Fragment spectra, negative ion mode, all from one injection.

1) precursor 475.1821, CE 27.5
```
57.0344[37] [C3H5O-]
59.0138[100] [C2H3O2-]
71.0137[50] [C3H3O2-]
73.0294[31] [C3H5O2-]
85.0293[26] [C4H5O2-]
89.0241[22] [C3H5O3-]
95.0137[6] [C5H3O2-]
101.0243[43] [C4H5O3-]
113.0243[42] [C5H5O3-]
113.0312[6]
115.0031[22] [C4H3O4-]
141.9591[5]
147.1178[6] [C11H15-]
209.1183[24] [C12H17O3-]
259.8067[5]
281.7229[5]
299.1767[9]
368.3281[5]
431.1361[8]
431.1916[94] [C20H31O10- loss of CO2]
```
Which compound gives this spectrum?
The ion is C21H31O12-. (p = 1.00).

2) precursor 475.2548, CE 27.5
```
59.0138[100] [C2H3O2-]
71.0137[13] [C3H3O2-]
73.0294[9] [C3H5O2-]
85.0293[6] [C4H5O2-]
89.0244[6] [C3H5O3-]
96.9599[23]
101.0241[11] [C4H5O3-]
113.0245[8] [C5H5O3-]
161.0456[7] [C6H9O5-]
163.0399[7] [C9H7O3-]
269.0811[5]
415.2350[24] [C21H35O8- loss of C2H4O2]
475.2533[5] [C23H39O10- precursor]
```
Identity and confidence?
The ion is C23H39O10-. (p = 0.99).

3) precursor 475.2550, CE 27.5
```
59.0138[65] [C2H3O2-]
71.0137[12] [C3H3O2-]
73.0293[4] [C3H5O2-]
76.9692[1]
85.0292[3] [C4H5O2-]
87.0087[3] [C3H3O3-]
89.0244[6] [C3H5O3-]
101.0243[11] [C4H5O3-]
113.0238[6] [C5H5O3-]
116.9283[4]
159.0648[2]
165.8111[1]
174.0352[2]
227.1651[60] [C13H23O3-]
253.1806[7] [C15H25O3-]
271.1910[3] [C15H27O4-]
415.2335[4] [C21H35O8- loss of C2H4O2]
433.2445[21] [C21H37O9- loss of C2H2O]
475.2545[100] [C23H39O10- precursor]
```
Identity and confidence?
The ion is C23H39O10-. (p = 0.97).

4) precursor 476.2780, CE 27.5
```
78.9591[3]
279.2328[100] [C18H31O2- loss of C5H12NO5P]
476.2784[28] [C23H43NO7P- precursor]
```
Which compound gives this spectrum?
Level 3: LPE 18:2 | C23H44NO7P | [M-H]-. Double-bond position and branching are not determined.

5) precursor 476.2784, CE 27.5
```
78.9591[11] [O3P-]
140.0116[8] [C2H7NO4P-]
196.0383[12] [C5H11NO5P-]
279.2329[100] [C18H31O2- loss of C5H12NO5P]
476.2780[57] [C23H43NO7P- precursor]
```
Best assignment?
[M-H]- of LPE 18:2, C23H44NO7P (rule-based lipid annotation). The chain is known only by its carbons and double bonds.

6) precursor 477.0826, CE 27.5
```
59.0138[39] [C2H3O2-]
72.9930[11] [C2HO3-]
73.0295[16] [C3H5O2-]
93.0345[6] [C6H5O-]
117.0344[28] [C8H5O-]
159.0455[10] [C10H7O2-]
197.0609[11] [C13H9O2-]
199.0403[6] [C12H7O3-]
203.0348[8] [C11H7O4-]
209.0607[9] [C14H9O2-]
241.0505[83] [C14H9O4-]
253.0504[28] [C15H9O4-]
265.0504[19] [C16H9O4-]
267.0299[8]
283.0612[29] [C16H11O5- loss of C9H6O5]
297.0402[27] [C16H9O6- loss of C9H8O4]
309.0397[11]
339.0513[9] [C18H11O7- loss of C7H6O3]
403.0821[28] [C23H15O7- loss of C2H2O3]
433.2809[28]
459.0712[17]
477.0827[100] [C25H17O10- precursor]
```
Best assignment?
Ion formula probably C25H17O10-. (p = 0.82).

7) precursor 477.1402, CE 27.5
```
59.0137[19] [C2H3O2-]
71.0138[2]
101.0244[3]
121.0292[7] [C7H5O2-]
193.0506[2]
226.0634[23] [C14H10O3-•]
238.0633[13] [C15H10O3-•]
241.0867[7] [C15H13O3-]
253.0510[9] [C15H9O4-]
254.0585[3]
265.0498[2]
266.0574[8]
269.0457[3]
270.0538[16] [C15H10O5-•]
281.0455[5] [C16H9O5- loss of C7H16O6]
282.0533[53] [C16H10O5-•]
284.0695[10]
285.0769[100] [C16H13O5- loss of C7H12O6]
297.0765[74] [C17H13O5- loss of C6H12O6]
315.0885[10] [C17H15O6- loss of C6H10O5]
417.1674[2]
477.1393[8] [C23H25O11- precursor]
```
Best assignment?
Likely formula C23H26O11 ([M-H]-, ion C23H25O11-). (p = 0.98).

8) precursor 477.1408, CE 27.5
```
59.0138[8] [C2H3O2-]
73.0294[3]
96.9600[5]
153.0560[12] [C8H9O3-]
199.9352[3]
209.0609[3]
221.0603[4] [C15H9O2-]
226.0631[27] [C14H10O3-•]
238.0631[21] [C15H10O3-•]
241.0497[3]
241.0864[13]
253.0865[12] [C16H13O3-]
270.0541[17] [C15H10O5-•]
270.0823[3]
282.0533[44] [C16H10O5-•]
284.0665[3]
285.0454[4]
285.0769[98] [C16H13O5- loss of C7H12O6]
297.0770[100] [C17H13O5- loss of C6H12O6]
299.0582[3]
314.0799[3]
315.0876[15] [C17H15O6- loss of C6H10O5]
```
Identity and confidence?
Likely formula C23H26O11 ([M-H]-, ion C23H25O11-). (p = 0.99).

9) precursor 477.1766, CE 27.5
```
59.0137[54] [C2H3O2-]
59.0849[5]
164.0479[10] [C9H8O3-•]
166.0266[52] [C8H6O4-•]
179.0346[7] [C9H7O4-]
180.0431[11] [C9H8O4-•]
181.0507[38] [C9H9O4-]
191.0351[7] [C10H7O4-]
192.0427[11] [C10H8O4-•]
195.0658[6] [C10H11O4-]
206.0584[28] [C11H10O4-•]
221.0825[11] [C12H13O4-]
308.0684[23]
323.0925[54]
338.1153[24]
369.1347[35] [C21H21O6- loss of C3H8O4]
372.1255[7]
387.1467[100] [C21H23O7- loss of C3H6O3]
417.1555[27] [C22H25O8- loss of C2H4O2]
429.1163[10]
461.3592[7]
477.1772[45] [C24H29O10- precursor]
```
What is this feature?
The ion is C24H29O10-. (p = 0.99).

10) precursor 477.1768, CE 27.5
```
59.0137[10] [C2H3O2-]
119.0499[3]
121.0292[5] [C7H5O2-]
225.0555[5] [C14H9O3-]
225.0920[9] [C15H13O2-]
226.0635[28] [C14H10O3-•]
238.0633[13] [C15H10O3-•]
241.0872[8] [C15H13O3-]
253.0510[8] [C15H9O4-]
254.0590[4]
266.0587[9]
269.0459[6] [C15H9O5-]
270.0535[21] [C15H10O5-•]
281.0456[6]
282.0534[51] [C16H10O5-•]
284.0699[7]
285.0773[100] [C16H13O5- loss of C8H16O5]
285.1121[12]
297.0772[63] [C17H13O5- loss of C7H16O5]
297.1130[6] [C18H17O4- loss of C6H12O6]
315.0871[9] [C17H15O6- loss of C7H14O4]
315.1239[29] [C18H19O5- loss of C6H10O5]
```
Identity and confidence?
The ion is C24H29O10-. (p = 0.91).

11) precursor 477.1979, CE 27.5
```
59.0138[25] [C2H3O2-]
71.0137[7] [C3H3O2-]
73.0294[4]
85.0295[3]
87.0087[2]
89.0243[5] [C3H5O3-]
101.0243[8] [C4H5O3-]
113.0246[5] [C5H5O3-]
161.0970[2]
179.1079[6] [C11H15O2-]
197.1183[100] [C11H17O3-]
241.1080[9] [C12H17O5-]
347.1703[2]
417.2534[4]
433.2084[5] [C20H33O10- loss of CO2]
477.1967[67] [C21H33O12- precursor]
```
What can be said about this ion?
The ion is C21H33O12-. (p = 0.99).

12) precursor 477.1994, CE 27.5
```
59.0137[15] [C2H3O2-]
71.0138[7] [C3H3O2-]
89.0244[7] [C3H5O3-]
101.0244[11] [C4H5O3-]
113.0241[4] [C5H5O3-]
161.0970[4]
179.1085[6] [C11H15O2-]
197.1183[100] [C11H17O3-]
241.1080[7] [C12H17O5-]
253.0923[3]
477.1974[78] [C21H33O12- precursor]
```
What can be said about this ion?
Likely formula C21H34O12 ([M-H]-, ion C21H33O12-). (p = 0.96).

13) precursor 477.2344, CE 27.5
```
59.0138[100] [C2H3O2-]
60.9831[2]
71.0136[13] [C3H3O2-]
73.0293[9] [C3H5O2-]
75.0086[2]
85.0294[4] [C4H5O2-]
87.0450[2]
89.0244[5] [C3H5O3-]
101.0243[11] [C4H5O3-]
102.9862[2]
113.0244[10] [C5H5O3-]
119.0347[2]
152.9022[2]
217.1447[3]
251.1435[2]
320.0484[2]
373.2227[21] [C19H33O7- loss of C3H4O4]
391.2297[4]
391.2731[5]
433.2005[6]
433.2816[12]
435.2963[10]
```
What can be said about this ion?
The ion is C22H37O11-. (p = 0.97).

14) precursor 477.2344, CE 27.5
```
59.0138[48] [C2H3O2-]
71.0137[31] [C3H3O2-]
73.0293[8] [C3H5O2-]
85.0294[15] [C4H5O2-]
89.0243[15] [C3H5O3-]
101.0244[28] [C4H5O3-]
113.0243[17] [C5H5O3-]
119.0346[6] [C4H7O4-]
125.0352[4]
145.0615[6]
161.0457[8] [C6H9O5-]
219.1383[6]
344.9548[4]
357.8770[4]
417.2130[100] [C20H33O9- loss of C2H4O2]
417.2676[5]
445.7316[4]
450.7705[4]
```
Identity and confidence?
The ion is C22H37O11-. (p = 1.00).

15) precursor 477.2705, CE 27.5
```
59.0138[100] [C2H3O2-]
71.0137[25] [C3H3O2-]
73.0293[8] [C3H5O2-]
83.0138[2]
85.0294[14] [C4H5O2-]
89.0242[11] [C3H5O3-]
95.0139[2]
101.0241[20] [C4H5O3-]
102.9858[5]
113.0242[17] [C5H5O3-]
117.0553[9] [C5H9O3-]
119.0346[5] [C4H7O4-]
161.0453[4] [C6H9O5-]
417.2496[65] [C21H37O8- loss of C2H4O2]
435.2601[11] [C21H39O9- loss of C2H2O]
477.2688[5] [C23H41O10- precursor]
```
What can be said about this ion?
The ion is C23H41O10-. (p = 0.99).

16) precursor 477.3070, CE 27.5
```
59.0137[100] [C2H3O2-]
91.0398[9] [C3H7O3-]
171.1025[18] [C9H15O3-]
343.2489[60] [C19H35O5- loss of C5H10O4]
```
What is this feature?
The ion is best explained as C24H45O9-.

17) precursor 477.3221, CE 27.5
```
53.9767[2]
87.0573[2]
133.0294[25] [C8H5O2-]
134.0374[4]
145.8341[2]
162.0318[2]
177.0189[11] [C9H5O4-]
178.0271[5]
219.2162[2]
299.2581[2]
375.2179[11] [C22H31O5- loss of C6H14O]
445.3028[2]
462.2994[50] [C27H42O6-•]
477.3224[100] [C28H45O6- precursor]
```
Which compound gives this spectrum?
Likely formula C28H46O6 ([M-H]-, ion C28H45O6-). (p = 0.97).

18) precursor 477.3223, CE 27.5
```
59.0137[4] [C2H3O2-]
90.8709[3]
126.9802[3]
133.0294[41] [C8H5O2-]
134.1655[3]
163.8500[3]
175.0406[4] [C10H7O3-]
177.0191[17] [C9H5O4-]
193.0503[4] [C10H9O4-]
263.2755[3] [C19H35-]
277.1075[4]
343.6828[3]
370.2163[4]
411.7820[4]
462.2987[60] [C27H42O6-•]
477.3221[100] [C28H45O6- precursor]
```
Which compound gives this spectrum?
Likely formula C28H46O6 ([M-H]-, ion C28H45O6-). (p = 0.96).

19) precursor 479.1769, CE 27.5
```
57.0344[3] [C3H5O-]
59.0138[22] [C2H3O2-]
71.0137[24] [C3H3O2-]
72.9929[4] [C2HO3-]
73.0293[5] [C3H5O2-]
75.0086[24] [C2H3O3-]
83.0138[4] [C4H3O2-]
85.0294[27] [C4H5O2-]
87.0083[8] [C3H3O3-]
89.0244[10] [C3H5O3-]
95.0136[3] [C5H3O2-]
97.0296[3] [C5H5O2-]
99.0086[10] [C4H3O3-]
101.0244[7] [C4H5O3-]
111.0088[1] [C5H3O3-]
113.0243[27] [C5H5O3-]
115.0032[2] [C4H3O4-]
119.0346[1] [C4H7O4-]
131.0347[5] [C5H7O4-]
173.0453[5] [C7H9O5-]
287.0907[1]
479.1774[100] [C20H31O13- precursor]
```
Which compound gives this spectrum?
The ion is C20H31O13-. (p = 0.98).

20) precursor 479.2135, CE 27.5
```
59.0138[9] [C2H3O2-]
71.0138[5] [C3H3O2-]
85.0293[3] [C4H5O2-]
89.0244[5] [C3H5O3-]
99.0087[19] [C4H3O3-]
101.0244[7] [C4H5O3-]
113.0240[3] [C5H5O3-]
125.0970[5] [C8H13O-]
161.0456[2]
163.1129[10] [C11H15O-]
165.0553[1]
171.1021[2]
181.1233[26] [C11H17O2-]
199.1340[19] [C11H19O3-]
207.1027[33] [C12H15O3-]
225.1131[69] [C12H17O4-]
243.1235[34] [C12H19O5-]
253.0926[2]
479.2135[100] [C21H35O12- precursor]
```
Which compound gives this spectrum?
The ion is C21H35O12-. (p = 1.00).

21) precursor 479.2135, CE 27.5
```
59.0138[83] [C2H3O2-]
71.0137[51] [C3H3O2-]
73.0295[8] [C3H5O2-]
84.0985[2]
85.0293[10] [C4H5O2-]
89.0243[100] [C3H5O3-]
101.0244[36] [C4H5O3-]
113.0241[17] [C5H5O3-]
119.0345[14] [C4H7O4-]
125.0244[2]
131.0351[21] [C5H7O4-]
149.0453[40] [C5H9O5-]
164.0500[2]
179.0563[4]
191.0562[9] [C7H11O6-]
419.1926[78] [C19H31O10- loss of C2H4O2]
```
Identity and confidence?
The ion is C21H35O12-. (p = 1.00).

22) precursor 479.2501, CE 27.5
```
59.0138[100] [C2H3O2-]
87.0451[8] [C4H7O2-]
243.1962[10] [C14H27O3-]
```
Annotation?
The ion is C22H39O11-. (p = 0.98).

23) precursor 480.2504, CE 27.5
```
64.0272[1]
64.0530[1]
97.0529[2]
111.8697[1]
118.0658[2] [C8H8N-]
147.0452[7] [C9H7O2-]
164.0715[18] [C9H10NO2-]
176.0715[1] [C10H10NO2-]
186.0926[1] [C12H12NO-]
190.0880[1] [C11H12NO2-]
192.1258[2]
201.1030[2] [C12H13N2O-]
219.1138[5] [C12H15N2O2-]
235.1447[7] [C13H19N2O2-]
265.3167[1]
301.3016[1]
342.9168[1]
378.2243[1]
480.2504[100] [C27H34N3O5- precursor]
```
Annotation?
Likely formula C27H35N3O5 ([M-H]-, ion C27H34N3O5-). (p = 0.96).

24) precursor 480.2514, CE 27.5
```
61.9882[1]
72.0956[1]
118.0665[1] [C8H8N-]
125.0709[1]
147.0451[10] [C9H7O2-]
164.0716[23] [C9H10NO2-]
176.0719[2] [C10H10NO2-]
180.0442[1]
190.0874[2] [C11H12NO2-]
201.1041[5] [C12H13N2O-]
219.1134[7] [C12H15N2O2-]
235.1450[5] [C13H19N2O2-]
245.1034[2]
259.1443[1]
310.1256[1]
314.1862[1]
340.7115[1]
348.8116[1]
462.2381[2]
480.2503[100] [C27H34N3O5- precursor]
```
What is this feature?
Likely formula C27H35N3O5 ([M-H]-, ion C27H34N3O5-). (p = 0.96).

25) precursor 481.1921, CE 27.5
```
59.0137[26] [C2H3O2-]
71.0136[27] [C3H3O2-]
72.9932[2] [C2HO3-]
73.0295[3] [C3H5O2-]
75.0087[22] [C2H3O3-]
85.0293[26] [C4H5O2-]
87.0086[9] [C3H3O3-]
89.0242[14] [C3H5O3-]
96.9600[25]
99.0088[8] [C4H3O3-]
101.0244[12] [C4H5O3-]
111.0087[2] [C5H3O3-]
113.0243[34] [C5H5O3-]
117.0186[2]
119.0348[2] [C4H7O4-]
149.0970[3]
151.0758[2]
193.0878[2]
224.1749[2]
237.0777[3]
265.1085[2]
481.1949[100] [C20H33O13- precursor]
```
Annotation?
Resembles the [M+HCOO]- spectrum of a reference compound (CC12CCC(C(OC3OC(COC4OCC(O)(CO)C4O)C(O)C(O)C3O)C1)C(C)(C)O2, m/z 509.2240); the precursor differs by -C2H4. So [M+HCOO]- of C19H32O11. Treat the relationship as a lead only. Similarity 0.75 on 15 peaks.

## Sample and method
Organism listed for the study: Selaginella moellendorffii
Mass spectrometer: Q Exactive
Dataset: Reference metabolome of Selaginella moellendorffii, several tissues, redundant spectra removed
